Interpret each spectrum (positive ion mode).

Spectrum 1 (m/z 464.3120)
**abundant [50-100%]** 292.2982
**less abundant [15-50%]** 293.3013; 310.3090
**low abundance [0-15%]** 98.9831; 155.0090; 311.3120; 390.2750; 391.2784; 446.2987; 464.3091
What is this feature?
C23H46NO6P, seen as [M+H]+: LPE O-18:2. It comes off at 7.1 min.
Peaks: 310.3090 = C20H40NO+; 390.2750 = C20H41NO4P+; 464.3091 = precursor

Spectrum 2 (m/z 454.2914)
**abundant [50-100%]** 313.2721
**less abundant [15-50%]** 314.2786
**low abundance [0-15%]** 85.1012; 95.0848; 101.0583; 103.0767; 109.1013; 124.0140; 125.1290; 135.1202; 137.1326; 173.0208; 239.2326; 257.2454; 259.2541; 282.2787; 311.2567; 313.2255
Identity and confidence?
Fragments are those of a lysophosphatidylethanolamine. Mass fits LPE 16:0, C21H44NO7P, as [M+H]+. It comes off at 6.6 min.
Peaks: 95.0848 = C7H11+; 109.1013 = C8H13+; 282.2787 = C18H36NO+; 313.2721 = C19H37O3+

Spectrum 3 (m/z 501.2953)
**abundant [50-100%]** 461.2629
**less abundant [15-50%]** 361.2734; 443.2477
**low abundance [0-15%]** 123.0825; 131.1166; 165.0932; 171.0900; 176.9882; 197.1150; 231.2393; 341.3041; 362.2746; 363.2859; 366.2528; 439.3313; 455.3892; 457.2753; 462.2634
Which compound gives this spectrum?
Unknown. It comes off at 7.4 min.

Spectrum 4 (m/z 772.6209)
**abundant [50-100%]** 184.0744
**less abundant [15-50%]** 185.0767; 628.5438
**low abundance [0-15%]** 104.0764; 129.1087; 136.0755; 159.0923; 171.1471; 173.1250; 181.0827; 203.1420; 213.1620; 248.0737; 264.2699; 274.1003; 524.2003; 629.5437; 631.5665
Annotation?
Lipid: PC O-36:2 (C44H86NO7P, [M+H]+). It comes off at 6.0 min.
Peaks: 136.0755 = C8H10NO+; 203.1420 = C14H19O+; 628.5438 = C37H75NO4P+; 631.5665 = C41H75O4+

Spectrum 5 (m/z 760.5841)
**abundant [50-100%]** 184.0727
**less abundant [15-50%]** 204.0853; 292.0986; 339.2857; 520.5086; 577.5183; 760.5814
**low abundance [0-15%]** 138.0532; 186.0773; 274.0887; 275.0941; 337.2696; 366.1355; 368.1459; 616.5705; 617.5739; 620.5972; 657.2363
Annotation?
PC 34:1, C42H82NO8P, [M+H]+; phosphatidylcholine by its class-specific fragments. It comes off at 6.6 min.
Peaks: 368.1459 = C14H27NO8P+; 520.5086 = C34H66NO2+; 577.5183 = C37H69O4+; 620.5972 = C40H78NO3+; 760.5814 = precursor

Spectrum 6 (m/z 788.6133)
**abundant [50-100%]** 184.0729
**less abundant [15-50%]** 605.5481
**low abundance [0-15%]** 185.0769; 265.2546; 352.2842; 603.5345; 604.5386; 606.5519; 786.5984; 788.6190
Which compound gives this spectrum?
Lipid: PC 36:1 (C44H86NO8P, [M+H]+). It comes off at 7.1 min.
Peaks: 603.5345 = C39H71O4+; 605.5481 = C39H73O4+; 788.6190 = precursor

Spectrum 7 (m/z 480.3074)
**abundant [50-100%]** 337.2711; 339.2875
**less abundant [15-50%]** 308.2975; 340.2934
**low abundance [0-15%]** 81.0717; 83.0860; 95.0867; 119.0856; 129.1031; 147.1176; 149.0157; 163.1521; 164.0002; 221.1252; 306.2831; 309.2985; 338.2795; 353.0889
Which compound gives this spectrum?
LPE 18:1, C23H46NO7P, [M+H]+; lysophosphatidylethanolamine by its class-specific fragments. Double-bond position and branching are not determined. It comes off at 6.2 min.
Peaks: 83.0860 = C6H11+; 119.0856 = C9H11+; 147.1176 = C11H15+

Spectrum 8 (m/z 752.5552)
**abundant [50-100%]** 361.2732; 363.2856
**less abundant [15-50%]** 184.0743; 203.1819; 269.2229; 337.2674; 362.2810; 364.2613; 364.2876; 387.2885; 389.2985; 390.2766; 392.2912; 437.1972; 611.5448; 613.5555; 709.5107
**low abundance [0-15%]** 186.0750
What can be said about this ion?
The ion is C43H79NO7P+. It comes off at 6.6 min.
Peaks: 186.0750 = C8H12NO4+; 361.2732 = C23H37O3+; 362.2810 = C19H41NO3P+; 364.2613 = C18H39NO4P+; 387.2885 = C25H39O3+; 390.2766 = C20H41NO4P+; 392.2912 = C20H43NO4P+; 613.5555 = C41H73O3+

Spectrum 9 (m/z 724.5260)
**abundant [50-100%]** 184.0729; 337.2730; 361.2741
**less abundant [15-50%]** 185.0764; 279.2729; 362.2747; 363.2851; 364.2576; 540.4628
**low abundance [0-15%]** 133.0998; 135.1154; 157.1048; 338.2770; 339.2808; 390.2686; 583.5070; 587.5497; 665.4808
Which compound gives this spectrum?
The ion is C41H75NO7P+. It comes off at 6.9 min.
Peaks: 337.2730 = C21H37O3+; 361.2741 = C23H37O3+; 583.5070 = C39H67O3+

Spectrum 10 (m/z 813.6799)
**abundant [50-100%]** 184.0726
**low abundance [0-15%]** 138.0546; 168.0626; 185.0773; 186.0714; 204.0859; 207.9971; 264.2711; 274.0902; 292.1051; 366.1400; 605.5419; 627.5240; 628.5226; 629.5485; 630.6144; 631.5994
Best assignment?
SM 42:2;O2, C47H93N2O6P, [M+H]+; sphingomyelin by its class-specific fragments. It comes off at 6.3 min.

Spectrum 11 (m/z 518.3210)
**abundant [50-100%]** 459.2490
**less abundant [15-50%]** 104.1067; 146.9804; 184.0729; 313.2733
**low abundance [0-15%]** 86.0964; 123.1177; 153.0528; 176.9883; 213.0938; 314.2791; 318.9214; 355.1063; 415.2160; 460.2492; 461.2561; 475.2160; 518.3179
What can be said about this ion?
Lipid LPC 16:0 (C24H50NO7P, [M+Na]+); chains and positions are not fixed. It comes off at 6.8 min.
Peaks: 86.0964 = C5H12N+; 104.1067 = C5H14NO+; 313.2733 = C19H37O3+; 459.2490 = C21H41NaO7P+; 518.3179 = precursor

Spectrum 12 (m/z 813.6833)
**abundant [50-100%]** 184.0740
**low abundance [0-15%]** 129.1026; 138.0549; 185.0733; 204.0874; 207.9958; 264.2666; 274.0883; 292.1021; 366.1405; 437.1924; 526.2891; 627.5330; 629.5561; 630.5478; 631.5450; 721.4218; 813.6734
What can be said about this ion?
Fragments are those of a sphingomyelin. Mass fits SM 42:2;O2, C47H93N2O6P, as [M+H]+. It comes off at 5.9 min.
Peaks: 138.0549 = C7H8NO2+

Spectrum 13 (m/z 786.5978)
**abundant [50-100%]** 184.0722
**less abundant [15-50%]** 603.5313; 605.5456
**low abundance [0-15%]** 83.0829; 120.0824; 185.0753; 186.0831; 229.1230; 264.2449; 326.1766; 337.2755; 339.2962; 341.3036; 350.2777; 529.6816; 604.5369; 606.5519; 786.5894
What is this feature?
Lipid: PC 36:2 (C44H84NO8P, [M+H]+). It comes off at 5.9 min.

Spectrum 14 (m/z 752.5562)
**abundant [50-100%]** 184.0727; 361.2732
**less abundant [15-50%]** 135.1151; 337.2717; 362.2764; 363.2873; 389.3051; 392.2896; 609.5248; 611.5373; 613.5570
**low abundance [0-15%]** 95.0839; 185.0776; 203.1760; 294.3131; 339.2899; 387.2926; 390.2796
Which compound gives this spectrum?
The ion is C43H79NO7P+. Likely class: Glycerophospholipids. It comes off at 7.7 min.
Peaks: 339.2899 = C21H39O3+; 361.2732 = C23H37O3+; 387.2926 = C28H37N+•; 389.3051 = C25H41O3+; 390.2796 = C27H36NO+; 609.5248 = C41H69O3+; 611.5373 = C41H71O3+; 613.5570 = C41H73O3+

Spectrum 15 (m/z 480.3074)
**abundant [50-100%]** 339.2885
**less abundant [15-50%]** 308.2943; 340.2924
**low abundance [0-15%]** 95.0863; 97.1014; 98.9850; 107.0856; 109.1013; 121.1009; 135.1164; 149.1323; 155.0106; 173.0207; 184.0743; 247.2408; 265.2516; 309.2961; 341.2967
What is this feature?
lysophosphatidylethanolamine; LPE 18:1; C23H46NO7P; [M+H]+. It comes off at 6.9 min.
Peaks: 95.0863 = C7H11+; 135.1164 = C10H15+; 155.0106 = C3H8O5P+; 265.2516 = C18H33O+; 308.2943 = C20H38NO+; 339.2885 = C21H39O3+

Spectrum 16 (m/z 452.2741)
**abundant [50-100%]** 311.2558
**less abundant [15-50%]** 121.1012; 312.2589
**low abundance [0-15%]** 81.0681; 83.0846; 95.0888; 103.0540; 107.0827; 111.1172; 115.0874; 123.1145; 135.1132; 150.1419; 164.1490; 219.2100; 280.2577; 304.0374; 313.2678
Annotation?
LPE 16:1, C21H42NO7P, [M+H]+; lysophosphatidylethanolamine by its class-specific fragments. It comes off at 6.2 min.
Peaks: 83.0846 = C6H11+; 103.0540 = C8H7+; 111.1172 = C8H15+; 121.1012 = C9H13+; 219.2100 = C16H27+

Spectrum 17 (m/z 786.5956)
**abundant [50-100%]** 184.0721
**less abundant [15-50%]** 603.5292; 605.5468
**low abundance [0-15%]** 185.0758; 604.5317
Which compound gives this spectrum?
Level 3: PC 36:2 | C44H84NO8P | [M+H]+. It comes off at 6.5 min.

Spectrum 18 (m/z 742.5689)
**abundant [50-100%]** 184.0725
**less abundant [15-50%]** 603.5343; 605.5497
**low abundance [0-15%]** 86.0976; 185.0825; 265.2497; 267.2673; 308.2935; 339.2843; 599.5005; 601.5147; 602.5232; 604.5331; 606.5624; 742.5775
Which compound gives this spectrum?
Lipid: PC O-34:3 (C42H80NO7P, [M+H]+). Only the total of carbons and double bonds is known. It comes off at 7.5 min.
Peaks: 599.5005 = C39H67O4+; 603.5343 = C39H71O4+; 605.5497 = C39H73O4+; 742.5775 = precursor

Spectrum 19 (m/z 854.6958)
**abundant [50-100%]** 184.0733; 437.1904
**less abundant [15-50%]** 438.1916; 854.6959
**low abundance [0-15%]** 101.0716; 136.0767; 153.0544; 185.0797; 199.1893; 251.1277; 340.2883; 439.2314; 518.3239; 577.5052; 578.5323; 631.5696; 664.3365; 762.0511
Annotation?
Lipid: PC O-42:3 (C50H96NO7P, [M+H]+). Only the total of carbons and double bonds is known. It comes off at 6.7 min.

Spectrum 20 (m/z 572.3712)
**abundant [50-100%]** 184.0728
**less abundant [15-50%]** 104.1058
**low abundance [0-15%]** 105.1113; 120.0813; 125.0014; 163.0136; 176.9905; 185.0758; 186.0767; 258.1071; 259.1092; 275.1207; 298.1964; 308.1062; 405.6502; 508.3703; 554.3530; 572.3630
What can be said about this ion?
Fragments are those of a lysophosphatidylcholine. Mass fits LPC 22:4, C30H54NO7P, as [M+H]+. It comes off at 7.1 min.

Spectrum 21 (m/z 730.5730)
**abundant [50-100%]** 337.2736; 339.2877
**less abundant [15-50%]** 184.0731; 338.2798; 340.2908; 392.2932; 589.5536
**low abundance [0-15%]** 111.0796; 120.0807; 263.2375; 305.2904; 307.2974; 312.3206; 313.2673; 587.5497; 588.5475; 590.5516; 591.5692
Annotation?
The ion is C41H81NO7P+. It comes off at 6.4 min.
Peaks: 111.0796 = C7H11O+; 120.0807 = C8H10N+; 263.2375 = C18H31O+; 337.2736 = C21H37O3+; 339.2877 = C21H39O3+; 587.5497 = C36H76O3P+; 588.5475 = C35H75NO3P+; 589.5536 = C39H73O3+; 590.5516 = C38H72NO3+; 591.5692 = C39H75O3+

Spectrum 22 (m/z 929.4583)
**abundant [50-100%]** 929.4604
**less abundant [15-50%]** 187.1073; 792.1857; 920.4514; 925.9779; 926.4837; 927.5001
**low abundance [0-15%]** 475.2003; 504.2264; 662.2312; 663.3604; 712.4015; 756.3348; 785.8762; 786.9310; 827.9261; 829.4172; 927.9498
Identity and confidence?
Unknown. It comes off at 5.2 min.

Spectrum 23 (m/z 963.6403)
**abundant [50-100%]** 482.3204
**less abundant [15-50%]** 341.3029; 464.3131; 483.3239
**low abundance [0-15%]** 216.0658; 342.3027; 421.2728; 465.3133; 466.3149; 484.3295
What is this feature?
The ion is C46H97N2O14P2+. It comes off at 7.4 min.
Peaks: 464.3131 = C23H47NO6P+

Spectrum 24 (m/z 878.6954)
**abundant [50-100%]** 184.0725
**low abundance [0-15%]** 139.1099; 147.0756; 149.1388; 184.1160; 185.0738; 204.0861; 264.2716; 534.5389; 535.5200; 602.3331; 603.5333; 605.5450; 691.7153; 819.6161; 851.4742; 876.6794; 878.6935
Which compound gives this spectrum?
Lipid: PC O-44:5 (C52H96NO7P, [M+H]+). Sum composition; the individual chains are not resolved. It comes off at 7.6 min.
Peaks: 603.5333 = C39H71O4+; 878.6935 = precursor

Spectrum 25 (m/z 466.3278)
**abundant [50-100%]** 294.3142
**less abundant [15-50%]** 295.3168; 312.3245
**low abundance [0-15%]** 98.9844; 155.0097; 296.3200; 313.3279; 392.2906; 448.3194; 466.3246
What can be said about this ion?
Ion C23H49NO6P+, likely [M+H]+ of C23H48NO6P; structure open. Likely class: Glycerophospholipids. It comes off at 7.6 min.
Candidates for C23H48NO6P [M+H]+, with the chance of each: CCCCCCCCC=CCCCCCCCCNCCOP(=O)(O)OCC(O)CO (in silico): 9%; none of these: 91%
Peaks: 155.0097 = C3H8O5P+; 294.3142 = C20H40N+; 312.3245 = C20H42NO+; 392.2906 = C20H43NO4P+; 466.3246 = precursor

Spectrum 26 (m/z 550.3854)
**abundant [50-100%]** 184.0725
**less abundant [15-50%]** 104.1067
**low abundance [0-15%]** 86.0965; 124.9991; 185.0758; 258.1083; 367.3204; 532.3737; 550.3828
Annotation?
[M+H]+ of LPC 20:1, C28H56NO7P (rule-based lipid annotation). Double-bond position and branching are not determined. It comes off at 7.6 min.
Peaks: 104.1067 = C5H14NO+; 124.9991 = C2H6O4P+; 550.3828 = precursor

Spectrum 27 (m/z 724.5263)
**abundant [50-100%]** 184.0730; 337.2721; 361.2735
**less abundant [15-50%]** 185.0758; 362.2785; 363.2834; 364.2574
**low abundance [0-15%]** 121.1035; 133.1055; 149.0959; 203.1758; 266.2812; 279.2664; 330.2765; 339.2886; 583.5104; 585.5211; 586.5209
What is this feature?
The ion is C41H75NO7P+. It comes off at 7.4 min.
Peaks: 149.0959 = C10H13O+; 337.2721 = C21H37O3+; 339.2886 = C21H39O3+; 361.2735 = C23H37O3+; 585.5211 = C39H69O3+; 586.5209 = C38H68NO3+

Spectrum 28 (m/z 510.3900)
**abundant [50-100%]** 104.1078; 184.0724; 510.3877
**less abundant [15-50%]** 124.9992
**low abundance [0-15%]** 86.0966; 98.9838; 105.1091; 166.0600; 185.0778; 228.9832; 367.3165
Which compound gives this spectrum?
C26H56NO6P, seen as [M+H]+: LPC O-18:0. The spectrum gives chain length, not branching or attachment site. It comes off at 7.6 min.
Peaks: 86.0966 = C5H12N+; 104.1078 = C5H14NO+; 124.9992 = C2H6O4P+

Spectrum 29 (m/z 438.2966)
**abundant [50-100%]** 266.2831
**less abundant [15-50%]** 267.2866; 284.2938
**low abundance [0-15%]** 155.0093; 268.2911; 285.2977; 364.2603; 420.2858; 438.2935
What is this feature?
Lipid LPE O-16:1 (C21H44NO6P, [M+H]+), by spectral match. It comes off at 7.0 min.
Peaks: 155.0093 = C3H8O5P+; 266.2831 = C18H36N+; 284.2938 = C18H38NO+; 364.2603 = C18H39NO4P+; 420.2858 = C21H43NO5P+; 438.2935 = precursor

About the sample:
Organism or sample type: Homo sapiens
Mass spectrometer: maXis
Sample metadata: method: Bruker maXis Impact II, C18 reversed-phase LC-MS/MS; material: sputum; clinical group: cystic fibrosis; extract: ethyl acetate and methanol
Title: Longitudinal CF Sputum Samples
